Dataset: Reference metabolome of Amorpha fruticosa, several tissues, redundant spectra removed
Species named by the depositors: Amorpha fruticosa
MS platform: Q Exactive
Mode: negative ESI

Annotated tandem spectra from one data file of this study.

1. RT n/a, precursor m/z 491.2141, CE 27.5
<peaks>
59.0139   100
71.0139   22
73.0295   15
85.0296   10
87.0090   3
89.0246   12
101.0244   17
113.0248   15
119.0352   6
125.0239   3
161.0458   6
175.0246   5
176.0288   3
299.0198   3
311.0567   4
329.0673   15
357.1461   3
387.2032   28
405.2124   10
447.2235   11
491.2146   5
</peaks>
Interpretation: Ion C22H35O12-, likely [M-H]- of C22H36O12; structure open. Class: Prenol lipids. (p = 0.93).
Peaks: 491.2146 = C22H35O12- precursor; 447.2235 = C21H35O10- (CO2 lost); 405.2124 = C19H33O9- (C3H2O3 lost); 387.2032 = C19H31O8-; 175.0246 = C6H7O6-; 161.0458 = C6H9O5-; 119.0352 = C4H7O4-; 113.0248 = C5H5O3-; 101.0244 = C4H5O3-; 89.0246 = C3H5O3-; 85.0296 = C4H5O2-; 73.0295 = C3H5O2-; 71.0139 = C3H3O2-; 59.0139 = C2H3O2-

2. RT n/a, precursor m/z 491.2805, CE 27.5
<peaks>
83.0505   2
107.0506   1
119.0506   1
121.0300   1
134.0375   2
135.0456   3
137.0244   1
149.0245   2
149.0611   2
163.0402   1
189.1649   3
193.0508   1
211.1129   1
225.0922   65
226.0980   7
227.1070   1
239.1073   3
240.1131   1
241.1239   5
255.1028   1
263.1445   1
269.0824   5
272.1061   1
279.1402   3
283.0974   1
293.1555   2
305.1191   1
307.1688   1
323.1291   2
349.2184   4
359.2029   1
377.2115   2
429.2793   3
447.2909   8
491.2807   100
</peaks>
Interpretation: Ion C31H39O5-, likely [M-H]- of C31H40O5; structure open. (p = 1.00).
Peaks: 491.2807 = C31H39O5- precursor; 447.2909 = C30H39O3- (CO2 lost); 429.2793 = C30H37O2- (CH2O3 lost); 349.2184 = C24H29O2-; 279.1402 = C19H19O2-; 269.0824 = C16H13O4-; 241.1239 = C16H17O2-; 239.1073 = C16H15O2-; 225.0922 = C15H13O2-; 189.1649 = C14H21-; 135.0456 = C8H7O2-

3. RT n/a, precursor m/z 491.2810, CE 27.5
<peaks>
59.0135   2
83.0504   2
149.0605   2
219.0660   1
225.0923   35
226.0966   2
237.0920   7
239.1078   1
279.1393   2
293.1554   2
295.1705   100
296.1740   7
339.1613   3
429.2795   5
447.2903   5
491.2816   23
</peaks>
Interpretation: Formula only (level 4): C31H40O5, [M-H]-.
Peaks: 491.2816 = C31H39O5- precursor; 447.2903 = C30H39O3- (CO2 lost); 429.2795 = C30H37O2- (CH2O3 lost); 295.1705 = C20H23O2-; 237.0920 = C16H13O2-; 225.0923 = C15H13O2-

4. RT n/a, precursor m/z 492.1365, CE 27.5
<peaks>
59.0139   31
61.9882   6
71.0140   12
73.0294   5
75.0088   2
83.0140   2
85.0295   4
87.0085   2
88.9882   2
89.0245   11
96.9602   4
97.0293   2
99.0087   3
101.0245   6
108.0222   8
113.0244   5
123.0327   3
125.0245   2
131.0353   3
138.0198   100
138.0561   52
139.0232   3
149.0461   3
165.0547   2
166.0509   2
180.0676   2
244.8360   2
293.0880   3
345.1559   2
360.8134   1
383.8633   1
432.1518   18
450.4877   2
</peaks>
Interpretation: Best ion formula, uncertain: C19H26NO14-. (p = 0.78).
Peaks: 138.0561 = C7H8NO2-; 138.0198 = C6H4NO3-; 113.0244 = C5H5O3-; 101.0245 = C4H5O3-; 89.0245 = C3H5O3-; 85.0295 = C4H5O2-; 73.0294 = C3H5O2-; 71.0140 = C3H3O2-; 59.0139 = C2H3O2-

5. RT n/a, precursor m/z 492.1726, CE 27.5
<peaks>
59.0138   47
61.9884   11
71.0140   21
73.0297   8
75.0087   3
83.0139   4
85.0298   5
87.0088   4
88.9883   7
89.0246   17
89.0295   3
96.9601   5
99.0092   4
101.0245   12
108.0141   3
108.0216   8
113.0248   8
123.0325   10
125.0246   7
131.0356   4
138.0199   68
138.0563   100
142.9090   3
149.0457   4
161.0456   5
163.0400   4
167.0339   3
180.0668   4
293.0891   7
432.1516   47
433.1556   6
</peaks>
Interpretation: The ion is C20H30NO13-. (p = 0.96).
Peaks: 432.1516 = C18H26NO11- (C2H4O2 lost); 293.0891 = C11H17O9-; 180.0668 = C9H10NO3-; 161.0456 = C6H9O5-; 138.0563 = C7H8NO2-; 138.0199 = C6H4NO3-; 125.0246 = C6H5O3-; 113.0248 = C5H5O3-; 101.0245 = C4H5O3-; 89.0246 = C3H5O3-; 88.9883 = C2HO4-; 87.0088 = C3H3O3-; 85.0298 = C4H5O2-; 83.0139 = C4H3O2-; 73.0297 = C3H5O2-; 71.0140 = C3H3O2-; 59.0138 = C2H3O2-
